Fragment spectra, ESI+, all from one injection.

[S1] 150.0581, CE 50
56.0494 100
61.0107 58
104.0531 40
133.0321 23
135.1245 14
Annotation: [M+H]+ of C5H11NO2S: Methionine, CSCCC(N)C(=O)O. Class: Carboxylic acids and derivatives. (p = 0.90). It comes off at 799 s.
Possible structures for C5H11NO2S [M+H]+ (probability): Methionine, CSCCC(N)C(=O)O 90%; not listed 10%

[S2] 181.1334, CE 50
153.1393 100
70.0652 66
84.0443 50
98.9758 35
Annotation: Peaks explained: 153.1393 C9H17N2+, 84.0443 C4H6NO+, 70.0652 C4H8N+. Composition C10H17N2O+; not identified further. (p = 1.00). It comes off at 799 s.

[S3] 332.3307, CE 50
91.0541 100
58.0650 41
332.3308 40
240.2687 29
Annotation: Composition C23H42N+; not identified further. Class: Benzene and substituted derivatives. (p = 1.00). It comes off at 800 s.

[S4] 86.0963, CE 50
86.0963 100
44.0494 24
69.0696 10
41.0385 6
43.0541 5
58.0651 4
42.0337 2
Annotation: Peaks explained: 69.0696 C5H9+, 44.0494 C2H6N+, 41.0385 C3H5+. Composition C5H12N+; not identified further. Possibly formed in the source. (p = 1.00). It comes off at 801 s.

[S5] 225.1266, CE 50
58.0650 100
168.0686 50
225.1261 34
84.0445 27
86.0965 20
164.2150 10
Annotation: Main product ions: 168.0686 C5H14NO3S+, 86.0965 C5H12N+, 84.0445 C4H6NO+, 58.0650 C3H8N+. Composition C8H21N2O3S+; not identified further. (p = 1.00). It comes off at 801 s.
Possible structures for C8H21N2O3S [M]+ (probability): 3-aminopropyl-dimethyl-(3-sulfopropyl)azanium, C[N+](C)(CCCN)CCCS(=O)(=O)O 30%; not listed 70%

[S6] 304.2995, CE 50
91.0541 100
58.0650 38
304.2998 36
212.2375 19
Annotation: [M]+ of C21H38N: Benzododecinium, CCCCCCCCCCCC[N+](C)(C)Cc1ccccc1, or an isomer much like it. (p = 0.97). It comes off at 802 s.
Possible structures for C21H38N [M]+ (probability): Benzododecinium, CCCCCCCCCCCC[N+](C)(C)Cc1ccccc1 97%; not listed 3%

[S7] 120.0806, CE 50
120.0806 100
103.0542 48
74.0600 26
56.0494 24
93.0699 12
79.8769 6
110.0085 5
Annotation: Fragment formulas: 103.0542 C8H7+, 93.0699 C7H9+, 56.0494 C3H6N+. Composition C8H10N+; not identified further. Possibly formed in the source. (p = 1.00). It comes off at 802 s.

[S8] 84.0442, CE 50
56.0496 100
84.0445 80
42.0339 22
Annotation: Main product ions: 56.0496 C3H6N+, 42.0339 C2H4N+. Composition C4H6NO+; not identified further. (p = 1.00). It comes off at 802 s.

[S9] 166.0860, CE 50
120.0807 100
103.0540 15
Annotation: Main product ions: 120.0807 C8H10N+, 103.0540 C8H7+. [M+H]+ of C9H11NO2: Phenylalanine, NC(Cc1ccccc1)C(=O)O. Class: Carboxylic acids and derivatives. (p = 0.95). It comes off at 803 s.
Possible structures for C9H11NO2 [M+H]+ (probability): Phenylalanine, NC(Cc1ccccc1)C(=O)O 95%; not listed 5%

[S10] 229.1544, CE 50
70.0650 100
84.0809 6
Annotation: Assigned ions: 84.0809 C5H10N+, 70.0650 C4H8N+. Composition C11H21N2O3+; not identified further. (p = 0.92). It comes off at 803 s.

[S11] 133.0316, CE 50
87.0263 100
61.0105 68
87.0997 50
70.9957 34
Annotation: Main product ions: 87.0263 C4H7S+, 70.9957 C3H3S+, 61.0105 C2H5S+. Composition C5H9O2S+; not identified further. (p = 0.99). It comes off at 803 s.

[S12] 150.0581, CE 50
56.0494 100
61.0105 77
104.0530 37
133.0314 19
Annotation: Main product ions: 61.0105 C2H5S+, 56.0494 C3H6N+. [M+H]+ of C5H11NO2S: Methionine, CSCCC(N)C(=O)O. (p = 0.91). It comes off at 804 s.
Possible structures for C5H11NO2S [M+H]+ (probability): Methionine, CSCCC(N)C(=O)O 91%; not listed 9%

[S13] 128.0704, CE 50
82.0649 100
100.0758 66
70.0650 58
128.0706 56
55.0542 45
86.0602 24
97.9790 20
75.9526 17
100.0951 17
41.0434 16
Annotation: Peaks explained: 100.0758 C5H10NO+, 86.0602 C4H8NO+, 82.0649 C5H8N+, 70.0650 C4H8N+, 55.0542 C4H7+. Composition C6H10NO2+; not identified further. (p = 1.00). It comes off at 804 s.

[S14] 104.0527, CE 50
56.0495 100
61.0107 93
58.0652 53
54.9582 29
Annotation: Main product ions: 61.0107 C2H5S+, 58.0652 C3H8N+, 56.0495 C3H6N+. Composition C4H10NS+; not identified further. Possibly formed in the source. (p = 1.00). It comes off at 804 s.

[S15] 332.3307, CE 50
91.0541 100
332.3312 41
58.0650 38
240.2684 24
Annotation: Fragments: 240.2684 C16H34N+, 91.0541 C7H7+, 58.0650 C3H8N+. Composition C23H42N+; not identified further. (p = 1.00). It comes off at 805 s.

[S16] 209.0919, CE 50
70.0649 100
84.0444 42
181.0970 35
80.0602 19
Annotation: Fragments: 181.0970 C9H13N2O2+, 84.0444 C4H6NO+, 70.0649 C4H8N+. Composition C10H13N2O3+; not identified further. Class: Carboxylic acids and derivatives. (p = 1.00). It comes off at 805 s.
Possible structures (probability): 1,7-diazatricyclo[7.3.0.03,7]dodecane-2,6,8-trione, O=C1C2CCC(=O)N2C(=O)C2CCCN12 as [M+H]+ 21%; Cyclo(Pro-Glu), O=C(O)CCC1NC(=O)C2CCCN2C1=O as [M+H-H2O]+ 10%; PyroGlu-Pro, O=C1CCC(C(=O)N2CCCC2C(=O)O)N1 as [M+H-H2O]+ 6%; not listed 63%

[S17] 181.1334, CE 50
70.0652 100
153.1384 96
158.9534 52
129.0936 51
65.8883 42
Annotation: Peaks explained: 153.1384 C9H17N2+, 70.0652 C4H8N+. Composition C10H17N2O+; not identified further. (p = 0.92). It comes off at 805 s.
Possible structures for C10H16N2O [M+H]+ (probability): Smipine, O=CN1CCCCC1C1=NCCC1 29%; 2-(3,4-dihydro-2H-pyrrol-4-yl)piperidine-1-carbaldehyde, O=CN1CCCCC1C1C=NCC1 21%; not listed 50%

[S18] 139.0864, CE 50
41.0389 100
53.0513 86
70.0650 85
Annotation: Assigned ions: 70.0650 C4H8N+, 41.0389 C3H5+. Composition C7H11N2O+; not identified further. (p = 0.95). It comes off at 805 s.

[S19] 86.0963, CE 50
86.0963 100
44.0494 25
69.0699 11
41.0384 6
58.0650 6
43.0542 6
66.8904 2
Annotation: Fragments: 69.0699 C5H9+, 44.0494 C2H6N+. Composition C5H12N+; not identified further. Possibly formed in the source. (p = 1.00). It comes off at 806 s.

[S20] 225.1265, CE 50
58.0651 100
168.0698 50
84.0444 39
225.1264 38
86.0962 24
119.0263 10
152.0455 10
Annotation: Main product ions: 168.0698 C5H14NO3S+, 86.0962 C5H12N+, 84.0444 C4H6NO+, 58.0651 C3H8N+. Composition C8H21N2O3S+; not identified further. (p = 1.00). It comes off at 806 s.
Possible structures for C8H21N2O3S [M]+ (probability): 3-aminopropyl-dimethyl-(3-sulfopropyl)azanium, C[N+](C)(CCCN)CCCS(=O)(=O)O 30%; not listed 70%

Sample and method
Acquired on: Thermo Orbitrap Exploris 240
Sample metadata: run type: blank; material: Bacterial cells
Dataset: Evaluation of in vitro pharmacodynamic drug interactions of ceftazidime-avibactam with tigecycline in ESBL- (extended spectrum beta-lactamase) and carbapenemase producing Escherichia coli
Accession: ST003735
